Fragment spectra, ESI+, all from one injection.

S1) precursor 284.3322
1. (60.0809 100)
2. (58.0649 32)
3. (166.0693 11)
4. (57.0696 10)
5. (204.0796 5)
Ion formula C19H42N+; adduct and structure open. Likely class: Organonitrogen compounds. Estimated probability 1.00. RT = 169 s.
Assigned peaks: 60.0809 C3H10N+; 58.0649 C3H8N+; 57.0696 C4H9+

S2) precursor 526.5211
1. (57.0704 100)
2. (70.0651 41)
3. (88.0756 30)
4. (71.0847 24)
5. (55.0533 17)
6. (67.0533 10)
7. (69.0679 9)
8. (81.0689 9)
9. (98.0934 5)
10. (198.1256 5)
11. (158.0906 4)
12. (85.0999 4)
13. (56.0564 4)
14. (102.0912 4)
Ion formula C33H68NO3+; adduct and structure open. Estimated probability 0.96. RT = 174 s.
Assigned peaks: 85.0999 C6H13+; 81.0689 C6H9+; 71.0847 C5H11+; 67.0533 C5H7+; 57.0704 C4H9+; 55.0533 C4H7+

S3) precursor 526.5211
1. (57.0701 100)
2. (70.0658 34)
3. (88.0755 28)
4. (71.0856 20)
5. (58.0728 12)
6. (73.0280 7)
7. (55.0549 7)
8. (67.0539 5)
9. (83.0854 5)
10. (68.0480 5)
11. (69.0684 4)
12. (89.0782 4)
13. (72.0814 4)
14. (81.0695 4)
Ion formula C33H68NO3+; adduct and structure open. Estimated probability 0.96. RT = 176 s.
Assigned peaks: 83.0854 C6H11+; 81.0695 C6H9+; 73.0280 C3H5O2+; 71.0856 C5H11+; 69.0684 C5H9+; 67.0539 C5H7+; 57.0701 C4H9+; 55.0549 C4H7+

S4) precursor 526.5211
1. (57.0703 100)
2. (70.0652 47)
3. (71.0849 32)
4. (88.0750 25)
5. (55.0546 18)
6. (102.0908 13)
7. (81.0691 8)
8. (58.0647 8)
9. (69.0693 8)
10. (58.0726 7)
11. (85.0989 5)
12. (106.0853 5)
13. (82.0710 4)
Ion formula C33H68NO3+; adduct and structure open. Estimated probability 0.96. RT = 176 s.
Assigned peaks: 81.0691 C6H9+; 71.0849 C5H11+; 69.0693 C5H9+; 57.0703 C4H9+; 55.0546 C4H7+

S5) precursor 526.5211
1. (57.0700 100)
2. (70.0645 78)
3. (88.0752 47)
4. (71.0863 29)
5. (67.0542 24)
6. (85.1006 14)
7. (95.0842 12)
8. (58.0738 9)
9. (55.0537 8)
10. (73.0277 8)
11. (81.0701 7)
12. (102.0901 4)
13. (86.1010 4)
Ion formula C33H68NO3+; adduct and structure open. Estimated probability 0.96. RT = 176 s.
Assigned peaks: 95.0842 C7H11+; 85.1006 C6H13+; 81.0701 C6H9+; 73.0277 C3H5O2+; 71.0863 C5H11+; 67.0542 C5H7+; 57.0700 C4H9+; 55.0537 C4H7+

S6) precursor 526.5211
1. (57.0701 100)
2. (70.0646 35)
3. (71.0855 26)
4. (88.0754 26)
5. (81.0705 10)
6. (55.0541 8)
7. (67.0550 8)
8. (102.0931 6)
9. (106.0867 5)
Ion formula C33H68NO3+; adduct and structure open. Estimated probability 0.96. RT = 177 s.
Assigned peaks: 81.0705 C6H9+; 71.0855 C5H11+; 67.0550 C5H7+; 57.0701 C4H9+; 55.0541 C4H7+

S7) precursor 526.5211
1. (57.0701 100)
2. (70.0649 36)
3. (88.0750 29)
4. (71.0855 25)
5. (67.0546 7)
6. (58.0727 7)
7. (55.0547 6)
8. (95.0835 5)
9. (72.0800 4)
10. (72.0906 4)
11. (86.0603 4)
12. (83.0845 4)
Ion formula C33H68NO3+; adduct and structure open. Estimated probability 0.96. RT = 178 s.
Assigned peaks: 83.0845 C6H11+; 71.0855 C5H11+; 67.0546 C5H7+; 57.0701 C4H9+; 55.0547 C4H7+

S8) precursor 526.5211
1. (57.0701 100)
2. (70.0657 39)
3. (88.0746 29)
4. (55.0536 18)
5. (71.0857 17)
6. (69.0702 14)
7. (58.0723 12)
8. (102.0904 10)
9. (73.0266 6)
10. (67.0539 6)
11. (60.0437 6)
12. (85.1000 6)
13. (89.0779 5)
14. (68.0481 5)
Ion formula C33H68NO3+; adduct and structure open. Estimated probability 0.96. RT = 179 s.
Assigned peaks: 85.1000 C6H13+; 73.0266 C3H5O2+; 71.0857 C5H11+; 69.0702 C5H9+; 67.0539 C5H7+; 57.0701 C4H9+; 55.0536 C4H7+

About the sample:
Species: Antarctic bacteria
Mass spectrometer: Agilent QTOF
Preparation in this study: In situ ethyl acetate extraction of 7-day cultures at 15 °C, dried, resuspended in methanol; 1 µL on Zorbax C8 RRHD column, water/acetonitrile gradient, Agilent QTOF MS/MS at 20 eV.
Medium: CGA
Project: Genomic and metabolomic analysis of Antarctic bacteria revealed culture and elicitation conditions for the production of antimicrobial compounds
Tags: Metabolome, Antarctic, Bacteria
